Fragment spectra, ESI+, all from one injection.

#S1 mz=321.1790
# very strong
321.179 [C15H26N2NaO4+ precursor]
# medium
151.048 [C5H8N2NaO2+ (C10H18O2 lost)], 152.032 [C5H7NNaO3+ (C10H19NO lost)], 169.059 [C5H10N2NaO3+ (C10H16O lost)]
# weak
70.066 [C4H8N+], 123.053 [C4H8N2NaO+ (C11H18O3 lost)], 124.037 [C4H7NNaO2+ (C11H19NO2 lost)], 179.143 [C12H19O+ (C3H7N2NaO3 lost)], 276.158 [C14H23NNaO3+ (CH3NO lost)], 304.152 [C15H23NNaO4+ (NH3 lost)]
Annotation?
Ion C15H26N2NaO4+, likely [M+Na]+ of C15H26N2O4; structure open. Confidence 0.99. Retention 4.2 min.

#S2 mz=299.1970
# very strong
130.050 [C5H8NO3+ (C10H19NO lost)]
# strong
129.066 [C5H9N2O2+ (C10H18O2 lost)], 147.077 [C5H11N2O3+ (C10H16O lost)]
# medium
83.061 [C4H7N2+], 84.045 [C4H6NO+], 135.117 [C10H15+ (C5H12N2O4 lost)]
# weak
93.070 [C7H9+], 101.071 [C4H9N2O+ (C11H18O3 lost)], 153.128 [C10H17O+ (C5H10N2O3 lost)], 170.154 [C10H20NO+ (C5H7NO3 lost)]
What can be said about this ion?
The ion is C15H27N2O4+. Confidence 1.00. Retention 4.2 min.

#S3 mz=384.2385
# very strong
366.228 [C20H32NO5+ (H2O lost)]
# strong
348.217 [C20H30NO4+ (2 H2O lost)], 384.239 [C20H34NO6+ precursor]
# medium
130.050 [C5H8NO3+], 144.044 [C9H6NO+], 196.133 [C11H18NO2+ (C9H16O4 lost)], 250.144 [C14H20NO3+ (C6H14O3 lost)], 320.223 [C19H30NO3+ (CH2O2 + H2O lost)]
# weak
70.066 [C4H8N+], 330.206 [C20H28NO3+ (3 H2O lost)]
Annotation?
The ion is C20H34NO6+. Confidence 1.00. Retention 4.3 min.

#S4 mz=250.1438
# very strong
86.097 [C5H12N+ (C9H8O3 lost)]
# strong
91.054 [C7H7+ (C7H13NO3 lost)], 132.102 [C6H14NO2+ (C8H6O lost)]
# medium
204.139 [C13H18NO+ (CH2O2 lost)]
# weak
250.145 [C14H20NO3+ precursor]
Annotation?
The ion is C14H20NO3+. Confidence 1.00. Retention 4.1 min.

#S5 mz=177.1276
# very strong
177.128 [C12H17O+ precursor]
# medium
79.055 [C6H7+ (C6H10O lost)], 93.070 [C7H9+ (C5H8O lost)], 107.086 [C8H11+ (C4H6O lost)], 133.101 [C10H13+ (C2H4O lost)], 135.081 [C9H11O+ (C3H6 lost)], 135.117 [C10H15+ (C2H2O lost)], 149.133 [C11H17+ (CO lost)], 159.117 [C12H15+ (H2O lost)]
# weak
91.054 [C7H7+ (C5H10O lost)]
Which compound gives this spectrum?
The ion is C12H17O+. Confidence 1.00. Retention 4.5 min.

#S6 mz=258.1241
# very strong
258.124 [C14H16N3O2+ precursor]
# strong
230.129 [C13H16N3O+ (CO lost)]
# medium
162.066 [C8H8N3O+ (C6H8O lost)]
# weak
69.070, 145.040 [C8H5N2O+ (C6H11NO lost)], 174.066 [C9H8N3O+ (C5H8O lost)], 184.076 [C12H10NO+ (C2H6N2O lost)], 188.082 [C10H10N3O+ (C4H6O lost)], 202.061 [C10H8N3O2+ (C4H8 lost)]
What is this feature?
Ion C14H16N3O2+, likely [M+H]+ of C14H15N3O2; structure open. Confidence 0.73. Retention 4.3 min.

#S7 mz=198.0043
# very strong
170.010 [C7H8NS2+ (CO lost)], 198.004 [C8H8NOS2+ precursor]
# medium
123.014 [C6H5NS+•], 151.009 [C7H5NOS+•], 154.986 [C6H5NS2+•], 182.981 [C7H5NOS2+•]
# weak
122.006 [C6H4NS+ (C2H4OS lost)], 140.017 [C6H6NOS+ (C2H2S lost)], 152.017 [C7H6NOS+ (CH2S lost)], 188.020
Identity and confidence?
The ion is C8H8NOS2+. Confidence 0.98. Retention 4.5 min.

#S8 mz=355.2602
# very strong
355.260 [C19H35N2O4+ precursor]
# strong
211.133 [C12H19O3+ (C7H16N2O lost)], 293.212 [C18H29O3+ (CH6N2O lost)]
# medium
81.034 [C5H5O+], 83.086 [C6H11+], 193.122 [C12H17O2+ (C7H18N2O2 lost)], 337.249 [C19H33N2O3+ (H2O lost)]
# weak
95.049 [C6H7O+], 125.096 [C8H13O+], 275.201 [C18H27O2+ (CH8N2O2 lost)]
What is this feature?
Level 4: C19H34N2O4 | [M+H]+. Retention 4.2 min.

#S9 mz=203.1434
# very strong
203.143 [C14H19O+ precursor]
# strong
119.086 [C9H11+ (C5H8O lost)]
# medium
91.054 [C7H7+ (C7H12O lost)], 105.070 [C8H9+ (C6H10O lost)], 133.101 [C10H13+ (C4H6O lost)], 147.081 [C10H11O+ (C4H8 lost)], 147.117 [C11H15+ (C3H4O lost)], 159.117 [C12H15+ (C2H4O lost)], 161.133 [C12H17+ (C2H2O lost)], 185.133 [C14H17+ (H2O lost)]
What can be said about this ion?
The ion is C14H19O+. Confidence 0.99. Retention 4.3 min.

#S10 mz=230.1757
# very strong
86.097 [C5H12N+ (C7H12O3 lost)]
# strong
132.102 [C6H14NO2+ (C6H10O lost)]
# medium
70.066, 71.086 [C5H11+ (C7H13NO3 lost)]
# weak
71.069, 99.081 [C6H11O+ (C6H13NO2 lost)], 128.144, 184.076, 184.170 [C11H22NO+ (CH2O2 lost)], 212.069
What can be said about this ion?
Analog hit: Leu-C7:0 | CCCCCCC(=O)NC(CC(C)C)C(=O)O | [M+H]+ | delta -14.0157 | -CH2. Ion C12H24NO3+, neutral C12H23NO3. Reads as one CH2 fewer (demethylated form or lower homolog). The scaffold is a hypothesis. Retention 4.4 min.

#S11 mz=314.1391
# very strong
120.081 [C8H10N+ (C10H10O4 lost)]
# medium
166.087 [C9H12NO2+ (C9H8O2 lost)], 268.134 [C17H18NO2+ (CH2O2 lost)]
# weak
121.065
What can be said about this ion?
Ion C18H20NO4+, likely [M+H]+ of C18H19NO4; structure open. Confidence 0.97. Retention 4.2 min.
Possible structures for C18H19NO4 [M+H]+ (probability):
  O=C(NC(Cc1ccccc1)C(=O)O)C(O)Cc1ccccc1 (in silico) 0.14
  O=C(O)C(Cc1ccccc1)NC1OC(=O)C2C3C=CC(C3)C12 0.05
  not listed 0.81

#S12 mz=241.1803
# very strong
69.070 [C5H9+ (C9H16O3 lost)], 113.060 [C6H9O2+ (C8H16O lost)]
# strong
81.070 [C6H9+ (C8H16O3 lost)], 93.070 [C7H9+ (C7H16O3 lost)], 95.086 [C7H11+ (C7H14O3 lost)], 107.086 [C8H11+ (C6H14O3 lost)], 121.101 [C9H13+ (C5H12O3 lost)], 163.148 [C12H19+ (C2H6O3 lost)], 187.148 [C14H19+ (3 H2O lost)], 223.170 [C14H23O2+ (H2O lost)]
Best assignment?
The ion is C14H25O3+. Confidence 0.99. Retention 4.2 min.

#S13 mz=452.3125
# very strong
452.313 [C24H42N3O5+ precursor]
# strong
110.071 [C5H8N3+]
# medium
70.066 [C4H8N+], 156.077 [C6H10N3O2+], 406.307 [C23H40N3O3+ (CH2O2 lost)]
# weak
86.097 [C5H12N+], 95.061 [C5H7N2+], 97.101 [C7H13+], 112.087 [C5H10N3+], 116.071 [C5H10NO2+]
Annotation?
Tentative composition C24H42N3O5+. Confidence 0.62. Retention 4.1 min.
Possible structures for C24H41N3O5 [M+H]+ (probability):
  O=C(O)CCCCCCCCCCCCCCCCC(=O)NC(Cc1cnc[nH]1)C(=O)O (in silico) 0.21
  not listed 0.79

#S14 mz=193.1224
# very strong
133.101 [C10H13+ (C2H4O2 lost)]
# medium
91.054 [C7H7+ (C5H10O2 lost)], 105.070 [C8H9+ (C4H8O2 lost)], 119.086 [C9H11+ (C3H6O2 lost)], 147.117 [C11H15+ (CH2O2 lost)], 175.112 [C12H15O+ (H2O lost)], 193.122 [C12H17O2+ precursor]
# weak
93.070 [C7H9+ (C5H8O2 lost)], 131.086 [C10H11+ (C2H6O2 lost)], 157.101 [C12H13+ (2 H2O lost)]
What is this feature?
The ion is C12H17O2+. Confidence 1.00. Retention 4.1 min.

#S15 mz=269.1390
# very strong
205.123 [C13H17O2+ (CH2O2 + H2O lost)], 251.128 [C14H19O4+ (H2O lost)]
# strong
135.044 [C8H7O2+ (C6H14O3 lost)], 209.118 [C12H17O3+ (C2H4O2 lost)]
# medium
71.086 [C5H11+ (C9H10O5 lost)], 99.081 [C6H11O+ (C8H10O4 lost)], 149.060 [C9H9O2+ (C5H12O3 lost)], 207.138 [C13H19O2+ (CH2O3 lost)]
# weak
110.071, 233.118 [C14H17O3+ (2 H2O lost)]
Identity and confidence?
The ion is C14H21O5+. Confidence 0.95. Retention 4.2 min.

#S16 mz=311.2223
# very strong
275.201 [C18H27O2+ (2 H2O lost)], 293.212 [C18H29O3+ (H2O lost)]
# strong
67.055 [C5H7+], 81.070 [C6H9+], 93.070 [C7H9+], 95.086 [C7H11+], 99.081 [C6H11O+], 107.086 [C8H11+], 111.081 [C7H11O+], 125.096 [C8H13O+ (C10H18O3 lost)]
Which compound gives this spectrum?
The ion is C18H31O4+. Confidence 1.00. Retention 4.2 min.

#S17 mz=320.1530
# very strong
118.032 [C4H8NOS+], 125.096 [C8H13O+ (C6H13NO4S lost)], 146.027 [C5H8NO2S+ (C9H18O3 lost)], 200.111 [C10H18NOS+ (C4H8O4 lost)]
# strong
76.022 [C2H6NS+], 84.045 [C4H6NO+], 130.050 [C5H8NO3+ (C9H18O2S lost)]
# medium
74.006 [C2H4NS+], 97.101 [C7H13+], 115.058 [C6H11S+]
Identity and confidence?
Ion C14H26NO5S+, likely [M+H]+ of C14H25NO5S; structure open. Confidence 0.98. Retention 4.5 min.
Possible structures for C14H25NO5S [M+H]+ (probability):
  CCCCCC(CC(=O)OC)SCC(NC(C)=O)C(=O)O (in silico) 0.14
  CCCCCC1OC(O)CC1SCC(NC(C)=O)C(=O)O 0.13
  CCCCCC(O)C(CC=O)SCC(NC(C)=O)C(=O)O 0.07
  not listed 0.66

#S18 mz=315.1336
# very strong
203.082 [C11H11N2O2+ (C6H8O2 lost)]
# medium
57.070 [C4H9+], 157.076 [C10H9N2+ (C7H10O4 lost)]
# weak
85.065 [C5H9O+], 126.091 [C7H12NO+ (C10H7NO3 lost)], 185.071 [C11H9N2O+ (C6H10O3 lost)], 231.077 [C12H11N2O3+ (C5H8O lost)], 315.134 [C17H19N2O4+ precursor]
Identity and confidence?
Ion C17H19N2O4+, likely [M+H]+ of C17H18N2O4; structure open. Confidence 0.71. Retention 4.1 min.

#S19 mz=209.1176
# very strong
149.096 [C10H13O+ (C2H4O2 lost)]
# strong
97.029 [C5H5O2+ (C7H12O lost)], 139.039 [C7H7O3+ (C5H10 lost)]
# medium
81.034 [C5H5O+ (C7H12O2 lost)], 81.070 [C6H9+ (C6H8O3 lost)], 93.070 [C7H9+ (C5H8O3 lost)], 107.086 [C8H11+ (C4H6O3 lost)], 121.101 [C9H13+ (C3H4O3 lost)], 131.086 [C10H11+ (C2H6O3 lost)], 209.117 [C12H17O3+ precursor]
Identity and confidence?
The ion is C12H17O3+. Confidence 1.00. Retention 4.3 min.

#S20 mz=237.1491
# very strong
123.044 [C7H7O2+ (C7H14O lost)], 237.149 [C14H21O3+ precursor]
# strong
109.101 [C8H13+ (C6H8O3 lost)], 133.101 [C10H13+ (C4H8O3 lost)], 191.143 [C13H19O+ (CH2O2 lost)], 219.139 [C14H19O2+ (H2O lost)]
# medium
67.055 [C5H7+ (C9H14O3 lost)], 81.070 [C6H9+ (C8H12O3 lost)], 107.049 [C7H7O+ (C7H14O2 lost)], 177.128 [C12H17O+ (C2H4O2 lost)]
Best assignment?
The ion is C14H21O3+. Confidence 0.99. Retention 4.4 min.

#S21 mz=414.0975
# very strong
248.071 [C16H10NO2+ (C8H6O4 lost)], 324.102 [C22H14NO2+ (C2H2O4 lost)], 352.097 [C23H14NO3+ (CH2O3 lost)], 396.087 [C24H14NO5+ (H2O lost)]
# strong
133.029 [C8H5O2+], 264.066 [C16H10NO3+ (C8H6O3 lost)], 350.082 [C23H12NO3+ (CH2O2 + H2O lost)], 368.092 [C23H14NO4+ (CH2O2 lost)], 414.098 [C24H16NO6+ precursor]
# medium
322.087 [C22H12NO2+ (C2H4O4 lost)]
Identity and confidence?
The ion is C24H16NO6+. Confidence 0.96. Retention 4.5 min.

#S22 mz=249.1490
# very strong
137.060 [C8H9O2+ (C7H12O lost)]
# medium
81.070 [C6H9+ (C9H12O3 lost)], 107.086 [C8H11+ (C7H10O3 lost)]
# weak
79.055 [C6H7+ (C9H14O3 lost)], 93.070 [C7H9+ (C8H12O3 lost)], 109.065 [C7H9O+ (C8H12O2 lost)], 111.044 [C6H7O2+ (C9H14O lost)], 135.081 [C9H11O+ (C6H10O2 lost)], 185.133 [C14H17+ (CH2O2 + H2O lost)], 249.149 [C15H21O3+ precursor]
What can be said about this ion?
Ion C15H21O3+, likely [M+H]+ of C15H20O3; structure open. Confidence 0.79. Retention 4.3 min.

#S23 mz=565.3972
# very strong
110.072 [C5H8N3+], 406.307 [C23H40N3O3+ (C7H13NO3 lost)]
# strong
565.399 [C30H53N4O6+ precursor]
# medium
70.066 [C4H8N+], 452.313 [C24H42N3O5+ (C6H11NO lost)]
# weak
57.070 [C4H9+], 84.081 [C5H10N+], 86.097 [C5H12N+], 129.103 [C6H13N2O+], 547.385 [C30H51N4O5+ (H2O lost)]
What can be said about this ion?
Ion C30H53N4O6+, likely [M+H]+ of C30H52N4O6; structure open. Confidence 0.98. Retention 4.5 min.

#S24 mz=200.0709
# very strong
200.071 [C12H10NO2+ precursor]
# medium
131.049 [C9H7O+ (C3H3NO lost)], 140.107, 159.044 [C10H7O2+ (C2H3N lost)], 173.060 [C11H9O2+ (HCN lost)], 182.060 [C12H8NO+ (H2O lost)]
# weak
103.054 [C8H7+ (C4H3NO2 lost)], 105.034 [C7H5O+ (C5H5NO lost)], 133.029 [C8H5O2+ (C4H5N lost)], 145.065 [C10H9O+ (C2HNO lost)]
What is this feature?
The ion is C12H10NO2+. Confidence 0.99. Retention 4.4 min.

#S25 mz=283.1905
# very strong
169.086 [C9H13O3+ (C7H14O lost)], 265.180 [C16H25O3+ (H2O lost)]
# strong
151.076 [C9H11O2+ (C7H16O2 lost)], 219.175 [C15H23O+ (CH2O2 + H2O lost)], 247.170 [C16H23O2+ (2 H2O lost)], 283.189 [C16H27O4+ precursor]
# medium
79.055 [C6H7+], 123.081 [C8H11O+ (C8H16O3 lost)], 141.128 [C9H17O+ (C7H10O3 lost)], 205.159 [C14H21O+ (C2H6O3 lost)]
What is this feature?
Ion C16H27O4+, likely [M+H]+ of C16H26O4; structure open. Confidence 0.78. Retention 4.4 min.

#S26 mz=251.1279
# very strong
205.123 [C13H17O2+ (CH2O2 lost)], 251.128 [C14H19O4+ precursor]
# strong
135.044 [C8H7O2+ (C6H12O2 lost)], 207.138 [C13H19O2+ (CO2 lost)]
# medium
71.086 [C5H11+ (C9H8O4 lost)], 99.081 [C6H11O+ (C8H8O3 lost)], 149.060 [C9H9O2+ (C5H10O2 lost)], 209.118 [C12H17O3+ (C2H2O lost)]
# weak
107.049, 233.118
What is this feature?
The ion is C14H19O4+. Confidence 0.99. Retention 4.2 min.

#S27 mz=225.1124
# very strong
179.107 [C11H15O2+ (CH2O2 lost)]
# strong
123.044 [C7H7O2+ (C5H10O2 lost)], 225.113 [C12H17O4+ precursor]
# medium
81.034 [C5H5O+ (C7H12O3 lost)]
# weak
71.086, 81.070, 95.086, 109.029 [C6H5O2+ (C6H12O2 lost)]
What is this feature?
Ion C12H17O4+, likely [M+H]+ of C12H16O4; structure open. Confidence 0.99. Retention 4.5 min.

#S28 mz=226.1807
# very strong
226.181 [C13H24NO2+ precursor]
# strong
180.175 [C12H22N+ (CH2O2 lost)]
# medium
81.070 [C6H9+ (C7H15NO2 lost)], 83.086 [C6H11+ (C7H13NO2 lost)], 95.086 [C7H11+ (C6H13NO2 lost)], 97.101 [C7H13+ (C6H11NO2 lost)], 100.076 [C5H10NO+ (C8H14O lost)], 107.086 [C8H11+ (C5H13NO2 lost)], 121.101 [C9H13+ (C4H11NO2 lost)], 163.148 [C12H19+ (CH5NO2 lost)]
Which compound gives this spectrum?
The ion is C13H24NO2+. Confidence 1.00. Retention 4.4 min.
Possible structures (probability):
  13-amino-13-oxotridecanoic acid, NC(=O)CCCCCCCCCCCC(=O)O as [M+H-H2O]+ (in silico) 0.09
  azacyclotetradecane-2,14-dione, O=C1CCCCCCCCCCCC(=O)N1 as [M+H]+ 0.03
  12-(methylamino)-12-oxododecanoic acid, CNC(=O)CCCCCCCCCCC(=O)O as [M+H-H2O]+ 0.03
  not listed 0.85

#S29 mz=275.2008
# very strong
275.201 [C18H27O2+ precursor]
# medium
81.070 [C6H9+ (C12H18O2 lost)], 91.054 [C7H7+ (C11H20O2 lost)], 95.086 [C7H11+ (C11H16O2 lost)], 105.070 [C8H9+ (C10H18O2 lost)], 119.086 [C9H11+ (C9H16O2 lost)], 133.101 [C10H13+ (C8H14O2 lost)], 147.117 [C11H15+ (C7H12O2 lost)], 229.134, 257.190 [C18H25O+ (H2O lost)]
Which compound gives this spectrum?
The ion is C18H27O2+. Confidence 1.00. Retention 4.5 min.

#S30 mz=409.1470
# very strong
162.022 [C5H8NO3S+], 246.116 [C11H20NO3S+ (C5H9NO3S lost)]
# strong
164.038 [C5H10NO3S+], 283.042 [C8H15N2O5S2+ (C8H14O lost)]
# medium
120.996 [C3H5O3S+], 122.027 [C3H8NO2S+], 127.112 [C8H15O+], 153.999 [C3H8NO2S2+], 177.999 [C5H8NO2S2+], 237.037 [C7H13N2O3S2+ (C9H16O3 lost)]
What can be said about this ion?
Ion C16H29N2O6S2+, likely [M+H]+ of C16H28N2O6S2; structure open. Class: Carboxylic acids and derivatives. Confidence 1.00. Retention 4.2 min.
Possible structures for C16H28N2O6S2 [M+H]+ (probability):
  CCCCCCCC(=O)NC(CSSCC(NC(C)=O)C(=O)O)C(=O)O (in silico) 0.22
  not listed 0.78

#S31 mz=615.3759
# very strong
110.071 [C5H8N3+], 406.307 [C23H40N3O3+]
# strong
615.376 [C33H51N4O7+ precursor]
# weak
70.066 [C4H8N+], 83.061 [C4H7N2+], 86.097, 156.077, 452.313 [C24H42N3O5+ (C9H9NO2 lost)], 597.367 [C33H49N4O6+ (H2O lost)]
Best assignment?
Ion C33H51N4O7+, likely [M+H]+ of C33H50N4O7; structure open. Confidence 0.98. Retention 4.1 min.
Possible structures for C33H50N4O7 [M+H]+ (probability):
  O=C(O)CCCCCCCCCCCCCCCCC(=O)NC(Cc1cnc[nH]1)C(=O)NC(Cc1ccc(O)cc1)C(=O)O (in silico) 0.17
  not listed 0.83

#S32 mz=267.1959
# very strong
71.086 [C5H11+ (C11H16O3 lost)], 99.081 [C6H11O+ (C10H16O2 lost)], 249.186 [C16H25O2+ (H2O lost)], 267.199 [C16H27O3+ precursor]
# strong
67.055 [C5H7+], 69.070 [C5H9+ (C11H18O3 lost)], 107.086 [C8H11+ (C8H16O3 lost)], 133.101 [C10H13+ (C6H14O3 lost)], 143.070, 151.112 [C10H15O+ (C6H12O2 lost)]
Best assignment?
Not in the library, but it fragments like FA 18:3;O offset by -28.0313 = -C2H4. That gives C16H26O3 ([M+H]+). The link is tentative. Retention 4.2 min.

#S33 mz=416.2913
# very strong
388.297 [C23H38N3O2+ (CO lost)]
# strong
110.071 [C5H8N3+], 416.292 [C24H38N3O3+ precursor]
# medium
95.061 [C5H7N2+], 372.302 [C23H38N3O+ (CO2 lost)]
# weak
70.066, 84.081 [C5H10N+], 242.119 [C15H16NO2+ (C9H22N2O lost)], 370.285 [C23H36N3O+ (CH2O2 lost)], 371.270 [C23H35N2O2+ (CH3NO lost)]
Which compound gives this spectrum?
The ion is C24H38N3O3+. Confidence 0.99. Retention 4.3 min.

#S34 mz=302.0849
# very strong
255.089 [C15H13NO3+•]
# strong
227.095 [C14H13NO2+•]
# medium
211.076 [C14H11O2+ (C2H5NOS lost)], 226.086 [C14H12NO2+ (C2H4OS lost)], 254.082 [C15H12NO3+ (CH4S lost)], 302.084 [C16H16NO3S+ precursor]
# weak
120.081 [C8H10N+ (C8H6O3S lost)], 142.050, 214.126, 274.087
What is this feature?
Ion C16H16NO3S+; neutral C16H15NO3S, RDBE 10; structure open. Retention 4.3 min.

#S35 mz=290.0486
# very strong
244.043 [C13H10NO2S+ (CH2O2 lost)], 290.049 [C14H12NO4S+ precursor]
# medium
216.012 [C11H6NO2S+ (C3H6O2 lost)]
# weak
160.040 [C9H6NO2+ (C5H6O2S lost)], 210.055 [C13H8NO2+ (CH4O2S lost)], 227.016 [C13H7O2S+ (CH5NO2 lost)]
What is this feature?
Ion C14H12NO4S+, likely [M+H]+ of C14H11NO4S; structure open. Confidence 0.87. Retention 4.3 min.

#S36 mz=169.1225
# very strong
109.101 [C8H13+ (C2H4O2 lost)]
# strong
67.055 [C5H7+ (C5H10O2 lost)], 69.070 [C5H9+ (C5H8O2 lost)], 81.070 [C6H9+ (C4H8O2 lost)], 85.029 [C4H5O2+ (C6H12 lost)], 105.070 [C8H9+ (C2H8O2 lost)], 107.086 [C8H11+ (C2H6O2 lost)], 133.101 [C10H13+ (2 H2O lost)]
# medium
71.050 [C4H7O+ (C6H10O lost)], 85.101 [C6H13+ (C4H4O2 lost)]
What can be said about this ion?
The ion is C10H17O2+. Confidence 1.00. Retention 4.5 min.

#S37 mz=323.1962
# very strong
323.195 [C15H28N2NaO4+ precursor]
# medium
151.048 [C5H8N2NaO2+ (C10H20O2 lost)], 152.032 [C5H7NNaO3+ (C10H21NO lost)], 169.059 [C5H10N2NaO3+ (C10H18O lost)]
# weak
84.045 [C4H6NO+], 123.053 [C4H8N2NaO+], 124.037 [C4H7NNaO2+ (C11H21NO2 lost)], 130.050 [C5H8NO3+ (C10H20NNaO lost)], 177.128 [C12H17O+ (C3H11N2NaO3 lost)], 306.168 [C15H25NNaO4+ (NH3 lost)]
What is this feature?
Ion C15H28N2NaO4+, likely [M+Na]+ of C15H28N2O4; structure open. Confidence 0.99. Retention 4.5 min.
Possible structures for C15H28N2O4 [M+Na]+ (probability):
  Gln-C10:0, CCCCCCCCCC(=O)NC(CCC(N)=O)C(=O)O 0.30
  not listed 0.70

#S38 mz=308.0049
# very strong
308.005 [C13H10NO4S2+ precursor]
# strong
216.012 [C11H6NO2S+ (C2H4O2S lost)], 261.999 [C12H8NO2S2+ (CH2O2 lost)]
# medium
229.020 [C12H7NO2S+•], 275.025 [C13H9NO4S+•]
# weak
160.040 [C9H6NO2+ (C4H4O2S2 lost)], 177.001 [C9H5O2S+ (C4H5NO2S lost)], 204.012 [C10H6NO2S+ (C3H4O2S lost)], 230.027 [C12H8NO2S+ (CH2O2S lost)], 290.212
What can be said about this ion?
Ion C13H10NO4S2+, likely [M+H]+ of C13H9NO4S2; structure open. Confidence 0.95. Retention 4.5 min.

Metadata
Source given for the study: Bacteria
MS platform: Q Exactive
Strain: JB182
Treatment: iron added
Data set: Cheese culture extracts 20190516
Keywords: cheese, bacteria, siderophore
Accession: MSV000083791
